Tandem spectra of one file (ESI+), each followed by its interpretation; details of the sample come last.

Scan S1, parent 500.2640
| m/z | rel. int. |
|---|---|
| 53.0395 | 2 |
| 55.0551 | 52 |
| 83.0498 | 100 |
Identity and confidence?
Composition C28H38NO7+; not identified further. CE 27.5.

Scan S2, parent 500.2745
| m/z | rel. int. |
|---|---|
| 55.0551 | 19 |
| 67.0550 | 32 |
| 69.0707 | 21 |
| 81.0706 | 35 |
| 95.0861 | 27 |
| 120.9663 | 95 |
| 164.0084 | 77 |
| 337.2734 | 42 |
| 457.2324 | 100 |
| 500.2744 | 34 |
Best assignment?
[M+Na]+ of LPE 18:2, C23H44NO7P. CE 27.5.

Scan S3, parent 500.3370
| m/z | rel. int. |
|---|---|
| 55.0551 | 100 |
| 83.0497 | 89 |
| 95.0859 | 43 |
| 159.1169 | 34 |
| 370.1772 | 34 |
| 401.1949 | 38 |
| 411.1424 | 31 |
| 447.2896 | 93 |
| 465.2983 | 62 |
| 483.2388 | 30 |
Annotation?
Ion C30H46NO5+, likely [M+NH4]+ of C30H42O5; structure open. CE 27.5.

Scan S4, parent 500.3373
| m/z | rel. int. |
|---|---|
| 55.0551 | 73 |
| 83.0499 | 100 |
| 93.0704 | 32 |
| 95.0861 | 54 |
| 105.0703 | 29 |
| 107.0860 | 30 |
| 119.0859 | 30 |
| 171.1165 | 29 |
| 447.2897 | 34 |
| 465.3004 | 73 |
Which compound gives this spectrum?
Ion C30H46NO5+, likely [M+NH4]+ of C30H42O5; structure open. CE 27.5.

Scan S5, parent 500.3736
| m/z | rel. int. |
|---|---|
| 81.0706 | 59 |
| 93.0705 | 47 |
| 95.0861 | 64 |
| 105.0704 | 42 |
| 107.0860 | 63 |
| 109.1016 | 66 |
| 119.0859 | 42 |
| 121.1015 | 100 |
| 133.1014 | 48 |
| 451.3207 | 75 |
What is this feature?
Ion C31H50NO4+, likely [M+NH4]+ of C31H46O4; structure open. CE 27.5.

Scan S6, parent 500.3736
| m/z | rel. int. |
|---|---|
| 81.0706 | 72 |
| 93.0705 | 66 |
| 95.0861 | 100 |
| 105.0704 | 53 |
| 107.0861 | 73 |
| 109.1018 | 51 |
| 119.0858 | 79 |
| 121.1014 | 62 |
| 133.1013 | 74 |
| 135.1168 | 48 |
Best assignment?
Ion C31H50NO4+, likely [M+NH4]+ of C31H46O4; structure open. CE 27.5.

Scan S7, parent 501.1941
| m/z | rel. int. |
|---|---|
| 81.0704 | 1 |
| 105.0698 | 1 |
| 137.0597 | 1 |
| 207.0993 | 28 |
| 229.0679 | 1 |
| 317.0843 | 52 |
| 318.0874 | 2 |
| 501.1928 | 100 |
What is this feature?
Ion C21H34NaO12+, likely [M+Na]+ of C21H34O12; structure open. CE 27.5.
Candidates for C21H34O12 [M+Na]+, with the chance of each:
  CC(C)(O)C1CC=C(C(=O)OC2OC(COC3OCC(O)C(O)C3O)C(O)C(O)C2O)CC1 0.16
  other 0.84

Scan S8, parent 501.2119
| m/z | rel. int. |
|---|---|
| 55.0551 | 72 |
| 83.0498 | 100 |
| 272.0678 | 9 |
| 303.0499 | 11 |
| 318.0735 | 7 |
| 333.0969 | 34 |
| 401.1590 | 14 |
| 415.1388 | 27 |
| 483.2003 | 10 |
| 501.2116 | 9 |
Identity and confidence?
Composition C27H33O9+; not identified further. CE 27.5.

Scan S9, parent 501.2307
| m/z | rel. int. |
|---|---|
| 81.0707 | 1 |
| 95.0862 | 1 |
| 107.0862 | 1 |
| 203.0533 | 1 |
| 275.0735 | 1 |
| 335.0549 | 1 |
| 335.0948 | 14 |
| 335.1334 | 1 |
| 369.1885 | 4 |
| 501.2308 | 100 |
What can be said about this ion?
Ion C22H38NaO11+, likely [M+Na]+ of C22H38O11; structure open. CE 27.5.

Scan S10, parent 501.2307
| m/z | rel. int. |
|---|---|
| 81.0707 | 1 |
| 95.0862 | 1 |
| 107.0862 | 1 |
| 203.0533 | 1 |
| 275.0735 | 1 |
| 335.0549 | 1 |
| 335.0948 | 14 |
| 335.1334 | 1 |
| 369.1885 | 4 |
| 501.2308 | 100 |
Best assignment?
Ion C22H38NaO11+, likely [M+Na]+ of C22H38O11; structure open. CE 27.5.

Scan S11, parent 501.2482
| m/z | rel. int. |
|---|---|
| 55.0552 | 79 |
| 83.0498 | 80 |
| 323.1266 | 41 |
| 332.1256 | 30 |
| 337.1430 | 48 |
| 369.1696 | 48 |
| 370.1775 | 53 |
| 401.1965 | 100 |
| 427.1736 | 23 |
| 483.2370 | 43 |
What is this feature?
Angeloylgomisin H, CC=C(C)C(=O)Oc1c(OC)c(OC)cc2c1-c1c(cc(OC)c(OC)c1OC)CC(C)(O)C(C)C2 or a close isomer (C28H36O8, [M+H]+). CE 27.5.
Candidates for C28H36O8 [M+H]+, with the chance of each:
  Angeloylgomisin H, CC=C(C)C(=O)Oc1c(OC)c(OC)cc2c1-c1c(cc(OC)c(OC)c1OC)CC(C)(O)C(C)C2 0.46
  CC=C(C)C(=O)Oc1c(OC)c(OC)cc2c1-c1c(cc(OC)c(OC)c1OC)C(O)C(C)C(C)C2 0.14
  CC=C(C)C(=O)Oc1cc2c(c(OC)c1OC)-c1c(cc(OC)c(OC)c1OC)CC(C)(O)C(C)C2 0.12
  Tigloylgomicin H, CC=C(C=O)COc1c(OC)c(OC)cc2c1-c1c(cc(OC)c(OC)c1OC)CC(C)(O)C(C)C2 0.08
  other 0.20

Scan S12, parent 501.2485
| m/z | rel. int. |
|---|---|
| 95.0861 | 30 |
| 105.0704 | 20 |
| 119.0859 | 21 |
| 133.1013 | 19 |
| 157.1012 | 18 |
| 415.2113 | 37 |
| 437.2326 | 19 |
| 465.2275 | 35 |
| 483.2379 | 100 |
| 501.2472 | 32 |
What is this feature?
Composition C28H37O8+; not identified further. CE 27.5.

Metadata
Study organism: Schisandra chinensis
MS platform: Q Exactive
Data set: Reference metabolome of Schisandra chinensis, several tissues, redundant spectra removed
